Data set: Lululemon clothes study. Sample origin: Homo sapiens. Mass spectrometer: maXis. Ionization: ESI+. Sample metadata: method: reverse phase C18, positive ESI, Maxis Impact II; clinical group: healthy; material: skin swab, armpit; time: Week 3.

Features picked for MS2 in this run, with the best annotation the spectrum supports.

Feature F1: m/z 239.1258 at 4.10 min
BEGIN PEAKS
99.081 Th, 57 [C6H11O+ (loss of C7H8O3)]
104.931 Th, 72
105.033 Th, 175 [C7H5O+ (loss of C6H14O3)]
106.040 Th, 65
117.093 Th, 341 [C6H13O2+ (loss of C7H6O2)]
163.076 Th, 1000 [C10H11O2+ (loss of C3H8O2)]
164.081 Th, 171
194.072 Th, 67
219.094 Th, 61
239.128 Th, 107 [C13H19O4+ (precursor)]
END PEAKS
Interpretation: C13H19O4+; most likely C13H18O4 as [M+H]+. No structure assigned. Likely class: Benzene and substituted derivatives. Confidence 0.96.
Possible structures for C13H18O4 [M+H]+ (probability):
  1-(2-hydroxypropoxy)propan-2-yl benzoate, CC(O)COCC(C)OC(=O)c1ccccc1 0.30
  3-(3-hydroxypropoxy)propyl benzoate, O=C(OCCCOCCCO)c1ccccc1 0.12
  2-(2-hydroxypropoxy)propyl benzoate, CC(O)COC(C)COC(=O)c1ccccc1 0.06
  1-(1-hydroxypropan-2-yloxy)propan-2-yl benzoate, CC(CO)OCC(C)OC(=O)c1ccccc1 0.06
  2-(1-hydroxypropan-2-yloxy)propyl benzoate, CC(CO)OC(C)COC(=O)c1ccccc1 0.03
  something else 0.43

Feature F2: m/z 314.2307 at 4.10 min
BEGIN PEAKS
85.028 Th, 165 [C4H5O2+]
151.081 Th, 27
153.109 Th, 22
153.125 Th, 60
171.139 Th, 71 [C10H19O2+ (loss of C7H13NO2)]
212.198 Th, 72
213.204 Th, 33
255.159 Th, 252 [C14H23O4+ (loss of C3H9N)]
257.172 Th, 32 [C14H25O4+ (loss of C3H7N)]
314.233 Th, 1000 [C17H32NO4+ (precursor)]
END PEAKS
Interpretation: acylcarnitine; CAR 10:1; C17H31NO4; [M+H]+.

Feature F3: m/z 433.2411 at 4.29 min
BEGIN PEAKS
97.101 Th, 122 [C7H13+]
125.095 Th, 199 [C8H13O+]
189.112 Th, 306 [C9H17O4+]
227.129 Th, 532 [C12H19O4+]
228.132 Th, 115
245.138 Th, 1000 [C12H21O5+ (loss of C9H16O4)]
246.139 Th, 165
397.219 Th, 180 [C21H33O7+ (loss of 2 H2O)]
415.232 Th, 484 [C21H35O8+ (loss of H2O)]
416.234 Th, 125
END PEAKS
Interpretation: Tentative composition C21H37O9+.

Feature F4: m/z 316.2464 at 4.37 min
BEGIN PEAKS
85.028 Th, 117 [C4H5O2+]
101.073 Th, 13
130.050 Th, 23 [C5H8NO3+ (loss of C12H26O)]
155.143 Th, 46 [C10H19O+ (loss of C7H15NO3)]
189.114 Th, 20 [C9H17O4+ (loss of C8H17N)]
205.097 Th, 12
255.159 Th, 12
255.209 Th, 31
257.176 Th, 96 [C14H25O4+ (loss of C3H9N)]
316.249 Th, 1000 [C17H34NO4+ (precursor)]
END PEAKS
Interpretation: [M+H]+ of CAR 10:0, C17H33NO4 (rule-based lipid annotation). The spectrum gives chain length, not branching or attachment site.

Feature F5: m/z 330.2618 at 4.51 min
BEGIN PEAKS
77.880 Th, 16
85.027 Th, 113 [C4H5O2+]
86.034 Th, 17
86.117 Th, 16
144.100 Th, 31
187.165 Th, 16
271.190 Th, 140 [C15H27O4+ (loss of C3H9N)]
320.300 Th, 20
328.248 Th, 35
330.264 Th, 1000 [C18H36NO4+ (precursor)]
END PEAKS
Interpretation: Fragments are those of a acylcarnitine. Mass fits CAR 11:0, C18H35NO4, as [M+H]+. Branching and the place of the chain on the backbone are not determined.

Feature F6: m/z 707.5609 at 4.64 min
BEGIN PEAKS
126.055 Th, 51 [C6H8NO2+]
240.230 Th, 155 [C15H30NO+]
262.212 Th, 171
307.271 Th, 187
308.271 Th, 62 [C18H34N3O+]
365.278 Th, 1000
366.279 Th, 249
399.247 Th, 51
533.913 Th, 83
707.565 Th, 284
END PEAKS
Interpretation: The ion is C38H76N4NaO6+. Likely class: Carboxylic acids and derivatives. Confidence 0.98.

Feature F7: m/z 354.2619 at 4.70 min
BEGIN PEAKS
85.029 Th, 271 [C4H5O2+]
97.102 Th, 89 [C7H13+]
109.105 Th, 98
137.133 Th, 99 [C10H17+]
165.164 Th, 60 [C12H21+ (loss of C8H15NO4)]
193.154 Th, 73
197.079 Th, 56 [C10H13O4+ (loss of C10H23N)]
295.188 Th, 432 [C17H27O4+ (loss of C3H9N)]
337.099 Th, 57
354.264 Th, 1000 [C20H36NO4+ (precursor)]
END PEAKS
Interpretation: [M+H]+ of CAR 13:2, C20H35NO4 (rule-based lipid annotation).

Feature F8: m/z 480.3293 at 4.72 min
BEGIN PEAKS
85.027 Th, 26 [C4H5O2+]
99.080 Th, 39 [C6H11O+]
105.070 Th, 19 [C8H9+]
131.083 Th, 24
144.100 Th, 26 [C7H14NO2+]
145.100 Th, 28 [C11H13+]
187.109 Th, 22
259.202 Th, 24
478.319 Th, 22
480.332 Th, 1000 [C27H46NO6+ (precursor)]
END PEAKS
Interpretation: acylcarnitine; CAR 20:4;O2; C27H45NO6; [M+H]+. The places of the oxygens and of any double bond are not determined.
